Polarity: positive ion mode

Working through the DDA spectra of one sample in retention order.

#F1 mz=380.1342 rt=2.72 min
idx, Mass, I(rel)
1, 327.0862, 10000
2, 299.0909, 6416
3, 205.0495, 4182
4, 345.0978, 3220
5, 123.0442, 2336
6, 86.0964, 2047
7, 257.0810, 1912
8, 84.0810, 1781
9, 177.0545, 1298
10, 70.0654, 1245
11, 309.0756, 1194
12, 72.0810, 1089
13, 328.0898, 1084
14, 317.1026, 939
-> Composition C18H22NO8+; not identified further.
Annotated peaks: 345.0978 C18H17O7+ loss of H2O + NH3; 327.0862 C18H15O6+ loss of 2 H2O + NH3; 317.1026 C17H17O6+ loss of CH5NO2; 309.0756 C18H13O5+ loss of H9NO3; 299.0909 C17H15O5+ loss of CH7NO3; 257.0810 C15H13O4+; 205.0495 C11H9O4+; 177.0545 C10H9O3+; 123.0442 C7H7O2+

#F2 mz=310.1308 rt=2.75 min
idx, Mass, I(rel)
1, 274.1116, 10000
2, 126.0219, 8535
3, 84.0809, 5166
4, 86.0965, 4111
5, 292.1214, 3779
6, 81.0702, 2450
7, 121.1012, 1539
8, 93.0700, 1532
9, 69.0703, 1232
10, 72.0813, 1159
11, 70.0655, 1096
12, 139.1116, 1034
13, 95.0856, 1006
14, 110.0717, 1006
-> Likely formula C12H23NO6S ([M+H]+, ion C12H24NO6S+).
Chance of each structure for C12H23NO6S [M+H]+: O=C(O)CCCCCCCCC(=O)NCCS(=O)(=O)O (in silico): 22%; none of these: 78%
Annotated peaks: 292.1214 C12H22NO5S+ loss of H2O; 274.1116 C12H20NO4S+ loss of 2 H2O; 139.1116 C9H15O+; 126.0219 C2H8NO3S+; 121.1012 C9H13+; 95.0856 C7H11+; 93.0700 C7H9+; 86.0965 C5H12N+; 84.0809 C5H10N+; 81.0702 C6H9+; 72.0813 C4H10N+; 70.0655 C4H8N+; 69.0703 C5H9+

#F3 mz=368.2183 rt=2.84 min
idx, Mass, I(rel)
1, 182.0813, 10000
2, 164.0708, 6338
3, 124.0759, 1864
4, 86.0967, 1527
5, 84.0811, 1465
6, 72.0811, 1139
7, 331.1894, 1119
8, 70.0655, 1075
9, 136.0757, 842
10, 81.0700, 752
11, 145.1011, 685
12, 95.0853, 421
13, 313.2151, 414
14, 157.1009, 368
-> Best ion formula, uncertain: C18H30N3O5+. Another ion of the same compound would help confirm this.
Annotated peaks: 331.1894 C18H25N3O3+•; 182.0813 C9H12NO3+; 164.0708 C9H10NO2+; 145.1011 C11H13+; 136.0757 C8H10NO+; 124.0759 C7H10NO+; 95.0853 C7H11+; 86.0967 C5H12N+; 84.0811 C5H10N+; 81.0700 C6H9+; 72.0811 C4H10N+; 70.0655 C4H8N+

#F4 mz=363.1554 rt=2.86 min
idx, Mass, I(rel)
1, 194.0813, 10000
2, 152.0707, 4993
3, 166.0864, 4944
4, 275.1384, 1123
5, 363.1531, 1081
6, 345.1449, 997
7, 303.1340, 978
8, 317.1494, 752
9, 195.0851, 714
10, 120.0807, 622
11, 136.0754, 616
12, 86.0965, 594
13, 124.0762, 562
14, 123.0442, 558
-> Likely formula C18H22N2O6 ([M+H]+, ion C18H23N2O6+).
Annotated peaks: 363.1531 C18H23N2O6+ (precursor); 345.1449 C18H21N2O5+ loss of H2O; 317.1494 C17H21N2O4+ loss of CH2O2; 303.1340 C16H19N2O4+ loss of C2H4O2; 275.1384 C15H19N2O3+ loss of C3H4O3; 194.0813 C10H12NO3+; 166.0864 C9H12NO2+; 152.0707 C8H10NO2+; 136.0754 C8H10NO+; 124.0762 C7H10NO+; 123.0442 C7H7O2+; 120.0807 C8H10N+; 86.0965 C5H12N+

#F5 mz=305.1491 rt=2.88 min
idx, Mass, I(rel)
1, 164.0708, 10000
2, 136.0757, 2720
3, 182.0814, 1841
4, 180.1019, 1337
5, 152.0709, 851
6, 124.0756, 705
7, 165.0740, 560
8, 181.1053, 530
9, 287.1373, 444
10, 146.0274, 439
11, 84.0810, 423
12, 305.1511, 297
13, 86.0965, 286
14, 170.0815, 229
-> Composition C16H21N2O4+; not identified further. Likely class: Pyridines and derivatives.
Annotated peaks: 305.1511 C16H21N2O4+ (precursor); 182.0814 C9H12NO3+; 180.1019 C10H14NO2+; 164.0708 C9H10NO2+; 152.0709 C8H10NO2+; 136.0757 C8H10NO+; 124.0756 C7H10NO+; 84.0810 C5H10N+

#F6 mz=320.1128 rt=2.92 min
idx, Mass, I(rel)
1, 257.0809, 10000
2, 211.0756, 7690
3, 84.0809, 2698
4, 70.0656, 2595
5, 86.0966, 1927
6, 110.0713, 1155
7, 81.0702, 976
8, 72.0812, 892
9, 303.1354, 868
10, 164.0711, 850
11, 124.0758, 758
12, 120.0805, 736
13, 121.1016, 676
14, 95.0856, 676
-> Composition C16H18NO6+; not identified further.
Annotated peaks: 257.0809 C15H13O4+ loss of CH5NO2; 211.0756 C14H11O2+; 164.0711 C9H10NO2+; 121.1016 C9H13+; 95.0856 C7H11+; 81.0702 C6H9+

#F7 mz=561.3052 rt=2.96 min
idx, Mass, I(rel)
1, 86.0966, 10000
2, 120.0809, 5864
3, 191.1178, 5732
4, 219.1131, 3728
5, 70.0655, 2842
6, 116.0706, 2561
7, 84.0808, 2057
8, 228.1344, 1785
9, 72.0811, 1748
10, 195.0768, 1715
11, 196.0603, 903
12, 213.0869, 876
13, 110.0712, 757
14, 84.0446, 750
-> Likely formula C27H40N6O7 ([M+H]+, ion C27H41N6O7+).
Annotated peaks: 228.1344 C10H18N3O3+; 219.1131 C12H15N2O2+; 213.0869 C9H13N2O4+; 196.0603 C9H10NO4+; 195.0768 C9H11N2O3+; 191.1178 C11H15N2O+; 120.0809 C8H10N+; 116.0706 C5H10NO2+; 110.0712 C5H8N3+; 86.0966 C5H12N+; 84.0808 C5H10N+; 84.0446 C4H6NO+; 72.0811 C4H10N+; 70.0655 C4H8N+

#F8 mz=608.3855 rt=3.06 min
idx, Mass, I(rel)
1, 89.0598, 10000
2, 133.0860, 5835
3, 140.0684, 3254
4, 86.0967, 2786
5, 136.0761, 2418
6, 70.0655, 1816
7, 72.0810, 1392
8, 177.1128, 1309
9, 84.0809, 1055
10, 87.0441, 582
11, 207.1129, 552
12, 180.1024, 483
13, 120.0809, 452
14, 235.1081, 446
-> Composition C26H58NO14+; not identified further. Likely class: Organooxygen compounds.
Annotated peaks: 180.1024 C10H14NO2+; 177.1128 C8H17O4+; 133.0860 C6H13O3+; 89.0598 C4H9O2+; 87.0441 C4H7O2+

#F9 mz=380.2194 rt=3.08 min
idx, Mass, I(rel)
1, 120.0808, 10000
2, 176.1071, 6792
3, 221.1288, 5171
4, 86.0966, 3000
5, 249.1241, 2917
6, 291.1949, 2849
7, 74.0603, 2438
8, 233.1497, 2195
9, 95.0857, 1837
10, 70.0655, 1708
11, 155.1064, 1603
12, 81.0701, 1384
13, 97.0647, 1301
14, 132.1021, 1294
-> Likely formula C19H29N3O5 ([M+H]+, ion C19H30N3O5+).
Annotated peaks: 291.1949 C18H27O3+ loss of CH3N3O2; 249.1241 C13H17N2O3+; 233.1497 C10H21N2O4+; 221.1288 C12H17N2O2+; 176.1071 C11H14NO+; 155.1064 C9H15O2+; 132.1021 C6H14NO2+; 120.0808 C8H10N+; 97.0647 C6H9O+; 95.0857 C7H11+; 86.0966 C5H12N+; 81.0701 C6H9+; 74.0603 C3H8NO+; 70.0655 C4H8N+

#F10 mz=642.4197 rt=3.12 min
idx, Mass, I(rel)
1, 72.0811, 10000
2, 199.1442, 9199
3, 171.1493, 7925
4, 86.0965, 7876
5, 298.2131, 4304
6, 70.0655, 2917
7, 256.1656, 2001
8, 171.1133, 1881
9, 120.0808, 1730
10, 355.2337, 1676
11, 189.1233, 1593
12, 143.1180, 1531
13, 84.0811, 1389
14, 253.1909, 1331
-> Likely formula C30H55N7O8 ([M+H]+, ion C30H56N7O8+). Likely class: Polypeptides.
Annotated peaks: 298.2131 C15H28N3O3+; 256.1656 C12H22N3O3+; 253.1909 C14H25N2O2+; 199.1442 C10H19N2O2+; 189.1233 C8H17N2O3+; 171.1493 C9H19N2O+; 171.1133 C8H15N2O2+; 143.1180 C7H15N2O+; 120.0808 C8H10N+; 86.0965 C5H12N+; 84.0811 C5H10N+; 72.0811 C4H10N+; 70.0655 C4H8N+

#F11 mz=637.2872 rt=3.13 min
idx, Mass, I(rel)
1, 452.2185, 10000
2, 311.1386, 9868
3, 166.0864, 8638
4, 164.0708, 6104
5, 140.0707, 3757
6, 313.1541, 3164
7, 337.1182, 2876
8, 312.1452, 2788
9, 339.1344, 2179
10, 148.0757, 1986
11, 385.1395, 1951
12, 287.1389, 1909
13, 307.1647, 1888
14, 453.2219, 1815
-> Likely formula C33H40N4O9 ([M+H]+, ion C33H41N4O9+). Likely class: Tetrapyrroles and derivatives.
Chance of each structure for C33H40N4O9 [M+H]+: CC1=C(CCC(=O)O)C(=Cc2[nH]c(CC3NC(=O)C(C(O)CO)=C3C)c(C)c2CCC(=O)O)N=C1C=C1NC(=O)C(C)=C1CCO (in silico): 6%; Cc1c(C=O)[nH]c(Cc2[nH]c3c(c2C)C(=O)C(C(=O)O)C3c2[nH]c(CC3NC(=O)C(CO)C3C)c(C)c2CCC(=O)O)c1CCO (in silico): 5%; none of these: 89%
Annotated peaks: 452.2185 C25H30N3O5+; 385.1395 C20H21N2O6+; 339.1344 C19H19N2O4+; 337.1182 C19H17N2O4+; 313.1541 C18H21N2O3+; 312.1452 C15H22NO6+; 311.1386 C18H19N2O3+; 307.1647 C16H23N2O4+; 287.1389 C16H19N2O3+; 166.0864 C9H12NO2+; 164.0708 C9H10NO2+; 148.0757 C9H10NO+; 140.0707 C7H10NO2+

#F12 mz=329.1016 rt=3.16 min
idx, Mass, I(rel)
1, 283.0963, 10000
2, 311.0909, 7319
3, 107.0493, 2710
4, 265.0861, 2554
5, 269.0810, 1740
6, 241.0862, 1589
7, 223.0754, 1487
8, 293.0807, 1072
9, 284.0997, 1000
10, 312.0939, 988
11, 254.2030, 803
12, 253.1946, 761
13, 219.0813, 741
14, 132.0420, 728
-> Likely formula C18H16O6 ([M+H]+, ion C18H17O6+).
Annotated peaks: 311.0909 C18H15O5+ loss of H2O; 293.0807 C18H13O4+ loss of 2 H2O; 283.0963 C17H15O4+ loss of CH2O2; 269.0810 C16H13O4+ loss of C2H4O2; 265.0861 C17H13O3+ loss of CH2O2 + H2O; 241.0862 C15H13O3+ loss of C3H4O3; 223.0754 C15H11O2+; 219.0813 C16H11O+; 107.0493 C7H7O+

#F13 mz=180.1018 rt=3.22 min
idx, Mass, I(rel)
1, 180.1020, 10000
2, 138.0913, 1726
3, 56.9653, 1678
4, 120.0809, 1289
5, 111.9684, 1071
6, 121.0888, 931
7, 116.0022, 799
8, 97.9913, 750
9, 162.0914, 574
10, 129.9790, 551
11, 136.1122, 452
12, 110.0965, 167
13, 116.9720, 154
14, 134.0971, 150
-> Composition C10H14NO2+; not identified further.
Annotated peaks: 180.1020 C10H14NO2+ (precursor); 162.0914 C10H12NO+ loss of H2O; 138.0913 C8H12NO+ loss of C2H2O; 136.1122 C9H14N+ loss of CO2; 134.0971 C9H12N+ loss of CH2O2; 121.0888 C8H11N+•; 120.0809 C8H10N+ loss of C2H4O2; 110.0965 C7H12N+ loss of C3H2O2

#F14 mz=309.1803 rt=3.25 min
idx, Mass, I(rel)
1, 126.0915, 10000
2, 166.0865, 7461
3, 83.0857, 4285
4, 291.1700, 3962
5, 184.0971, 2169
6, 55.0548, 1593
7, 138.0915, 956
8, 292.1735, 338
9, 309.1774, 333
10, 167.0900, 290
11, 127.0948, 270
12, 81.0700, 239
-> Ion C16H25N2O4+; neutral C16H24N2O4, RDBE 6; structure open.
Annotated peaks: 309.1774 C16H25N2O4+ (precursor); 291.1700 C16H23N2O3+ loss of H2O; 184.0971 C9H14NO3+; 166.0865 C9H12NO2+; 138.0915 C8H12NO+; 126.0915 C7H12NO+; 83.0857 C6H11+; 55.0548 C4H7+

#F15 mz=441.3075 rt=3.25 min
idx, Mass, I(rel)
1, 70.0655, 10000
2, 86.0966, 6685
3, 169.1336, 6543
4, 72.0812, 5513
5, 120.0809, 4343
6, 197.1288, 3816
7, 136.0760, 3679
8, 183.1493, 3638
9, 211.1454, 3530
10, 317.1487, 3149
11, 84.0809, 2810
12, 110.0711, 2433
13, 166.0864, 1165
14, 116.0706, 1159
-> Likely formula C22H40N4O5 ([M+H]+, ion C22H41N4O5+).
Annotated peaks: 197.1288 C10H17N2O2+; 183.1493 C10H19N2O+; 169.1336 C9H17N2O+; 166.0864 C9H12NO2+; 136.0760 C8H10NO+; 120.0809 C8H10N+; 116.0706 C5H10NO2+; 110.0711 C5H8N3+; 86.0966 C5H12N+; 84.0809 C5H10N+; 72.0812 C4H10N+; 70.0655 C4H8N+

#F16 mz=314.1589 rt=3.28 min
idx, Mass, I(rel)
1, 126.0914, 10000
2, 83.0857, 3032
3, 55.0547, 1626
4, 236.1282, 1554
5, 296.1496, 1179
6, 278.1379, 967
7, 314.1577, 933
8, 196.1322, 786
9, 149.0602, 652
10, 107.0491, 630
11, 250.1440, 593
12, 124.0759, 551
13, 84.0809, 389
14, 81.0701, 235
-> Composition C15H24NO6+; not identified further.
Annotated peaks: 314.1577 C15H24NO6+ (precursor); 296.1496 C15H22NO5+ loss of H2O; 278.1379 C15H20NO4+ loss of 2 H2O; 250.1440 C14H20NO3+ loss of CH2O2 + H2O; 236.1282 C13H18NO3+ loss of C2H6O3; 149.0602 C9H9O2+; 126.0914 C7H12NO+; 124.0759 C7H10NO+; 107.0491 C7H7O+; 83.0857 C6H11+; 55.0547 C4H7+

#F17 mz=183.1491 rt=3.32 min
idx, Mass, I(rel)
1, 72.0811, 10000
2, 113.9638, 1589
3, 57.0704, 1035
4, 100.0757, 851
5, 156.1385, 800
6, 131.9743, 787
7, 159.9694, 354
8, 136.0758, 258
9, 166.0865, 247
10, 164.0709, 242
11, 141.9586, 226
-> Composition C10H19N2O+; not identified further.
Annotated peaks: 156.1385 C9H18NO+ loss of HCN; 100.0757 C5H10NO+ loss of C5H9N; 72.0811 C4H10N+; 57.0704 C4H9+

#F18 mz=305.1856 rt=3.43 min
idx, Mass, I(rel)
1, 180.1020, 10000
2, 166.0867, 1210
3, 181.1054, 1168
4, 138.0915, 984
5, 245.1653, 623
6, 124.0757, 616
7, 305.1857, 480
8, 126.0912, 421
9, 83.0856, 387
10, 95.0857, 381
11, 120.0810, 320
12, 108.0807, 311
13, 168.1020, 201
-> Composition C17H25N2O3+; not identified further.
Annotated peaks: 305.1857 C17H25N2O3+ (precursor); 245.1653 C15H21N2O+ loss of C2H4O2; 180.1020 C10H14NO2+; 166.0867 C9H12NO2+; 138.0915 C8H12NO+; 126.0912 C7H12NO+; 124.0757 C7H10NO+

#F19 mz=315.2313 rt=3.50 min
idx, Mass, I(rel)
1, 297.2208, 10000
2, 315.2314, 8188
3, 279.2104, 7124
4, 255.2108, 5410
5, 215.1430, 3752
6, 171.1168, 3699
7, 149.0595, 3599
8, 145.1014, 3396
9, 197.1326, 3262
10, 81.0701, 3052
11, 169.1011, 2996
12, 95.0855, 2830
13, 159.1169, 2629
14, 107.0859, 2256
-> Composition C21H31O2+; not identified further.
Chance of each structure: 17alpha-hydroxypregnenolone, CC(=O)C1(O)CCC2C3CC=C4CC(O)CCC4(C)C3CCC21C as [M+H-H2O]+: 27%; 16-Dehydropregnenolone, CC(=O)C1=CCC2C3CC=C4CC(O)CCC4(C)C3CCC12C as [M+H]+: 21%; CC(=O)C1CCC2C3CC=C4CC(O)CCC4(C)C3CC(O)C12C as [M+H-H2O]+: 7%; CC(=O)C1=CCC2C3C(O)CC4CC(O)CCC4(C)C3CCC12C as [M+H-H2O]+: 6%; 16alpha-hydroxypregnenolone, CC(=O)C1C(O)CC2C3CC=C4CC(O)CCC4(C)C3CCC21C as [M+H-H2O]+: 5%; none of these: 34%
Annotated peaks: 315.2314 C21H31O2+ (precursor); 297.2208 C21H29O+ loss of H2O; 279.2104 C21H27+ loss of 2 H2O; 255.2108 C19H27+ loss of C2H4O2; 215.1430 C15H19O+; 197.1326 C15H17+; 171.1168 C13H15+; 169.1011 C13H13+; 159.1169 C12H15+; 149.0595 C9H9O2+; 145.1014 C11H13+; 107.0859 C8H11+; 95.0855 C7H11+; 81.0701 C6H9+

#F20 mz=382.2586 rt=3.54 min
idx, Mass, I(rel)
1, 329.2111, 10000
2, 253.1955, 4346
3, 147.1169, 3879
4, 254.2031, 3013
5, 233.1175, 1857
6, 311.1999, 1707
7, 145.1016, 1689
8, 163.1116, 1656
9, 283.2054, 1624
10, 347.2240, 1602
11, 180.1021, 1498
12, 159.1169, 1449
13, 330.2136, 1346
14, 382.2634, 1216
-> Likely formula C21H32O5 ([M+NH4]+, ion C21H36NO5+).
Annotated peaks: 382.2634 C21H36NO5+ (precursor); 329.2111 C21H29O3+ loss of 2 H2O + NH3; 311.1999 C21H27O2+ loss of H9NO3; 283.2054 C20H27O+ loss of CH9NO4; 254.2031 C19H26+•; 253.1955 C19H25+; 180.1021 C10H14NO2+; 163.1116 C11H15O+; 159.1169 C12H15+; 147.1169 C11H15+; 145.1016 C11H13+

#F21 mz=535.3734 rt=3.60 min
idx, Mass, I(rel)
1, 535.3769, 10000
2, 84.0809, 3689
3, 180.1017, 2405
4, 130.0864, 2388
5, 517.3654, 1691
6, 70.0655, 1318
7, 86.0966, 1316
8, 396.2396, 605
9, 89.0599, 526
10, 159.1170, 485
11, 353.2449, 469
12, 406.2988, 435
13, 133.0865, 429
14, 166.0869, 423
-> Best ion formula, uncertain: C30H51N2O6+.
Annotated peaks: 535.3769 C30H51N2O6+ (precursor); 517.3654 C30H49N2O5+ loss of H2O; 406.2988 C27H38N2O+•; 396.2396 C21H34NO6+; 353.2449 C19H33N2O4+; 180.1017 C10H14NO2+; 166.0869 C9H12NO2+; 159.1170 C12H15+; 130.0864 C6H12NO2+; 86.0966 C5H12N+; 84.0809 C5H10N+; 70.0655 C4H8N+

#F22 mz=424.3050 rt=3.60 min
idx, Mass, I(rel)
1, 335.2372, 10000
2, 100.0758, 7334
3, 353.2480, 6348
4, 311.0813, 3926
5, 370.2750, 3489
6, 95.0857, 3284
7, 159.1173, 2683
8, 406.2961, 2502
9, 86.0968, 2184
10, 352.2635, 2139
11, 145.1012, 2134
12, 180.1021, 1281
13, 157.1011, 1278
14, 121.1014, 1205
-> Composition C24H42NO5+; not identified further.
Chance of each structure: 7-Ketodeoxycholic acid, CC(CCC(=O)O)C1CCC2C3C(=O)CC4CC(O)CCC4(C)C3CC(O)C12C as [M+NH4]+: 7%; CC(CCC(N)=O)C1CCC2C3C(O)C(O)C4CC(O)CCC4(C)C3CC(O)C12C as [M+H]+ (in silico): 6%; CC(CCC(=O)O)C1CCC2C3C(CC(O)C12C)C1(C)CCC(O)CC1CC3(N)O as [M+H]+: 4%; none of these: 83%
Annotated peaks: 406.2961 C24H40NO4+ loss of H2O; 370.2750 C24H36NO2+ loss of 3 H2O; 353.2480 C24H33O2+ loss of H9NO3; 352.2635 C24H34NO+ loss of H8O4; 335.2372 C24H31O+ loss of H11NO4; 180.1021 C10H14NO2+; 159.1173 C12H15+; 157.1011 C12H13+; 145.1012 C11H13+; 121.1014 C9H13+; 100.0758 C5H10NO+; 95.0857 C7H11+; 86.0968 C5H12N+

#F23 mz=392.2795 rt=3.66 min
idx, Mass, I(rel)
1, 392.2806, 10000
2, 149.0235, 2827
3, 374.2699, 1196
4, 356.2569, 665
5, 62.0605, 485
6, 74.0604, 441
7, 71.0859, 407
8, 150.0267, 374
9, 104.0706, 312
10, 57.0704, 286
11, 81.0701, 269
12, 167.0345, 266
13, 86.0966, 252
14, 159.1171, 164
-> Composition C23H38NO4+; not identified further.
Annotated peaks: 392.2806 C23H38NO4+ (precursor); 374.2699 C23H36NO3+ loss of H2O; 167.0345 C8H7O4+; 159.1171 C12H15+; 149.0235 C8H5O3+; 104.0706 C4H10NO2+; 86.0966 C5H12N+; 81.0701 C6H9+; 74.0604 C3H8NO+; 71.0859 C5H11+; 62.0605 C2H8NO+; 57.0704 C4H9+

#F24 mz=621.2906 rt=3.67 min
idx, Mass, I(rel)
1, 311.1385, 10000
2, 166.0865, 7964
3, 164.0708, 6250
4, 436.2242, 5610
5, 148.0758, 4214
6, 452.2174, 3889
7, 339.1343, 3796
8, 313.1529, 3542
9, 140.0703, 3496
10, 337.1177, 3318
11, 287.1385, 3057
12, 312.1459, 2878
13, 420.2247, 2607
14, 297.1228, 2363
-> Likely formula C33H40N4O8 ([M+H]+, ion C33H41N4O8+).
Annotated peaks: 452.2174 C25H30N3O5+; 436.2242 C25H30N3O4+; 420.2247 C22H32N2O6+•; 339.1343 C19H19N2O4+; 337.1177 C19H17N2O4+; 313.1529 C15H23NO6+•; 312.1459 C18H20N2O3+•; 311.1385 C18H19N2O3+; 297.1228 C17H17N2O3+; 287.1385 C16H19N2O3+; 166.0865 C9H12NO2+; 164.0708 C9H10NO2+; 148.0758 C9H10NO+; 140.0703 C7H10NO2+

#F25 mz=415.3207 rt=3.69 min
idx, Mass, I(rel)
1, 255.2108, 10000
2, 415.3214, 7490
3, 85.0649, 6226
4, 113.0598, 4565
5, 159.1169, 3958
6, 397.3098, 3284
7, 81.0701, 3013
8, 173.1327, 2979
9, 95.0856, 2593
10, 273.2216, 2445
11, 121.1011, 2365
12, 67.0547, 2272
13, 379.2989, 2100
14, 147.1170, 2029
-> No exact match. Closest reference: Tigogenin, CC1CCC2(OC1)OC1CC3C4CCC5CC(O)CCC5(C)C4CCC3(C)C1C2C ([M+H-H2O]+ 399.3258), shifted by +15.9949 (+O). Ion formula C27H43O3+. Probably an extra oxygen (hydroxylated or oxidized form); the site is not known. The link is tentative.
Annotated peaks: 415.3214 C27H43O3+ (precursor); 397.3098 C27H41O2+ loss of H2O; 255.2108 C19H27+; 173.1327 C13H17+; 159.1169 C12H15+; 147.1170 C11H15+; 121.1011 C9H13+; 113.0598 C6H9O2+; 95.0856 C7H11+; 85.0649 C5H9O+; 81.0701 C6H9+; 67.0547 C5H7+

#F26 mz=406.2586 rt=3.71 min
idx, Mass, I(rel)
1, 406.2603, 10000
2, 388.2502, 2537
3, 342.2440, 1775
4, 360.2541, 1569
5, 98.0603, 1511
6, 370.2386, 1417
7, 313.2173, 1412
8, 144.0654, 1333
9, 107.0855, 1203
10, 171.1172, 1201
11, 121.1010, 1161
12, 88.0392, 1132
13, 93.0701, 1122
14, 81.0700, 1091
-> Composition C23H36NO5+; not identified further.
Annotated peaks: 406.2603 C23H36NO5+ (precursor); 388.2502 C23H34NO4+ loss of H2O; 370.2386 C23H32NO3+ loss of 2 H2O; 360.2541 C22H34NO3+ loss of CH2O2; 342.2440 C22H32NO2+ loss of CH2O2 + H2O; 313.2173 C21H29O2+ loss of C2H7NO3; 171.1172 C13H15+; 144.0654 C6H10NO3+; 121.1010 C9H13+; 107.0855 C8H11+; 98.0603 C5H8NO+; 93.0701 C7H9+; 88.0392 C3H6NO2+; 81.0700 C6H9+

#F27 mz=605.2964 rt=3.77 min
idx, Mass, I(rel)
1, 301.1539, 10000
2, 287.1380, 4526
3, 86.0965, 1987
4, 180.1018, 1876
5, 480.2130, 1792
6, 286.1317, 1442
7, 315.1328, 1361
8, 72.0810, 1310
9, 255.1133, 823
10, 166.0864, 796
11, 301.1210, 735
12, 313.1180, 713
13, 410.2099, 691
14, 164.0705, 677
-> Likely formula C33H40N4O7 ([M+H]+, ion C33H41N4O7+).
Annotated peaks: 480.2130 C26H30N3O6+; 315.1328 C17H19N2O4+; 313.1180 C17H17N2O4+; 301.1539 C17H21N2O3+; 287.1380 C16H19N2O3+; 286.1317 C16H18N2O3+•; 255.1133 C15H15N2O2+; 180.1018 C10H14NO2+; 166.0864 C9H12NO2+; 164.0705 C9H10NO2+; 86.0965 C5H12N+; 72.0810 C4H10N+

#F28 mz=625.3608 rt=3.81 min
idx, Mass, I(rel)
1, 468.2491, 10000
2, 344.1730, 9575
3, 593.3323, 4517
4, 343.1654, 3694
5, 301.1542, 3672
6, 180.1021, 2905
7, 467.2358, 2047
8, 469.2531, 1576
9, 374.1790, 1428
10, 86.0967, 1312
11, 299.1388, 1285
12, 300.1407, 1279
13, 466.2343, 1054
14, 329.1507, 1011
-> Likely formula C34H48N4O7 ([M+H]+, ion C34H49N4O7+). Likely class: Tetrapyrroles and derivatives.
Annotated peaks: 593.3323 C33H45N4O6+ loss of CH4O; 468.2491 C26H34N3O5+; 466.2343 C26H32N3O5+; 374.1790 C15H26N4O7+•; 344.1730 C19H24N2O4+•; 343.1654 C19H23N2O4+; 329.1507 C18H21N2O4+; 301.1542 C17H21N2O3+; 299.1388 C17H19N2O3+; 180.1021 C10H14NO2+; 86.0967 C5H12N+

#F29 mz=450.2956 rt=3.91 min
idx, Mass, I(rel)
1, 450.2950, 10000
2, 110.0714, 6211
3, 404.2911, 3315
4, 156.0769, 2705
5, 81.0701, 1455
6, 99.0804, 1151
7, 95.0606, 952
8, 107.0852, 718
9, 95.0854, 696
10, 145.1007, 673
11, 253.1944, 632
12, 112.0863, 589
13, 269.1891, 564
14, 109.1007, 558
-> Best ion formula, uncertain: C24H40N3O5+.
Annotated peaks: 450.2950 C24H40N3O5+ (precursor); 404.2911 C23H38N3O3+ loss of CH2O2; 253.1944 C19H25+; 156.0769 C6H10N3O2+; 145.1007 C11H13+; 112.0863 C5H10N3+; 110.0714 C5H8N3+; 109.1007 C8H13+; 107.0852 C8H11+; 99.0804 C6H11O+; 95.0854 C7H11+; 95.0606 C5H7N2+; 81.0701 C6H9+

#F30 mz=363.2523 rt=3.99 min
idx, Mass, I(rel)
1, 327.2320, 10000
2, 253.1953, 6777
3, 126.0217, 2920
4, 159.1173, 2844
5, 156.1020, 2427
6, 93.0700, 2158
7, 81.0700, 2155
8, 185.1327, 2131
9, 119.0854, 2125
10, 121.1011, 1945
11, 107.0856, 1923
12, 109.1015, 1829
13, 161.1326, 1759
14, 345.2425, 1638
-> Composition C22H35O4+; not identified further.
Chance of each structure for C22H34O4 [M+H]+: CC1C(=O)OC2CC3C4CCC5CC(O)C(O)CC5(C)C4CCC3(C)C21: 11%; CC(C(=O)O)C1CCC2C3CCC4CC(O)CCC4(C)C3C(=O)CC12C: 6%; none of these: 83%
Annotated peaks: 345.2425 C22H33O3+ loss of H2O; 327.2320 C22H31O2+ loss of 2 H2O; 253.1953 C19H25+; 185.1327 C14H17+; 161.1326 C12H17+; 159.1173 C12H15+; 121.1011 C9H13+; 119.0854 C9H11+; 109.1015 C8H13+; 107.0856 C8H11+; 93.0700 C7H9+; 81.0700 C6H9+
